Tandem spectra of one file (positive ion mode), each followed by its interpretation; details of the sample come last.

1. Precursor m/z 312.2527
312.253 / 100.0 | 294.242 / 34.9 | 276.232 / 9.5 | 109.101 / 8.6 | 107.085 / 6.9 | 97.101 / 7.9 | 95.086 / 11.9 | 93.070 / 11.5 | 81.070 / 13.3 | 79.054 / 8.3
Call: Composition C18H34NO3+; not identified further. Observed at 537 s.
Assigned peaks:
79.054 C6H7+
81.070 C6H9+
93.070 C7H9+
95.086 C7H11+
97.101 C7H13+
107.085 C8H11+
109.101 C8H13+
276.232 C18H30NO+ (loss of 2 H2O)
294.242 C18H32NO2+ (loss of H2O)
312.253 precursor

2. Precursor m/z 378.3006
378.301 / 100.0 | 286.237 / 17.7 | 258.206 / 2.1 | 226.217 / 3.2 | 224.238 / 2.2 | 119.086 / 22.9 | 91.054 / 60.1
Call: Composition C23H40NO3+; not identified further. Observed at 536 s.
Assigned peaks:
91.054 C7H7+
119.086 C9H11+
226.217 C14H28NO+
286.237 C16H32NO3+ (loss of C7H8)
378.301 precursor

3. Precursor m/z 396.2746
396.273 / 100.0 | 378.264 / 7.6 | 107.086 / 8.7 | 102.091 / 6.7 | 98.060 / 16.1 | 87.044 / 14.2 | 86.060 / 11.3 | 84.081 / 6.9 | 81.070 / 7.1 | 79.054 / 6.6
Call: Best ion formula, uncertain: C22H38NO5+. Observed at 537 s.
Assigned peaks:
79.054 C6H7+
81.070 C6H9+
84.081 C5H10N+
86.060 C4H8NO+
87.044 C4H7O2+
98.060 C5H8NO+
102.091 C5H12NO+
107.086 C8H11+
378.264 C22H36NO4+ (loss of H2O)
396.273 precursor

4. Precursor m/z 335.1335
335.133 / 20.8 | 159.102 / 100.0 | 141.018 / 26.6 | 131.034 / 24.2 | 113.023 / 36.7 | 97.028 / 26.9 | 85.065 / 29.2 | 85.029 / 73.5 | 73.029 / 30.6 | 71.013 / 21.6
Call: Composition C14H23O9+; not identified further. Observed at 536 s.
Assigned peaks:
71.013 C3H3O2+
73.029 C3H5O2+
85.029 C4H5O2+
85.065 C5H9O+
97.028 C5H5O2+
113.023 C5H5O3+
131.034 C5H7O4+
141.018 C6H5O4+
159.102 C8H15O3+
335.133 precursor

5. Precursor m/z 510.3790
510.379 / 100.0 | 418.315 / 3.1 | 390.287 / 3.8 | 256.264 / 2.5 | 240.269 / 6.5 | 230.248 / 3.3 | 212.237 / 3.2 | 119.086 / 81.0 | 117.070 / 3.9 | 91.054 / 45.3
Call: Best ion formula, uncertain: C29H52NO6+. Observed at 537 s.
Assigned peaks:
91.054 C7H7+
117.070 C9H9+
119.086 C9H11+
230.248 C14H32NO+
240.269 C16H34N+
390.287 C20H40NO6+
510.379 precursor

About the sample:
Organism: Solanum lycopersicum
MS platform: Q Exactive
Preparation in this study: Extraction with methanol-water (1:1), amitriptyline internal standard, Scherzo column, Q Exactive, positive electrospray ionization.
Sample: material: Seedling; method: Scherzo column, positive ESI, Q Exactive; extract: methanol-water (1:1); time: 1 days post planting
Dataset: Tomato Endophyte Positive Mode
Repository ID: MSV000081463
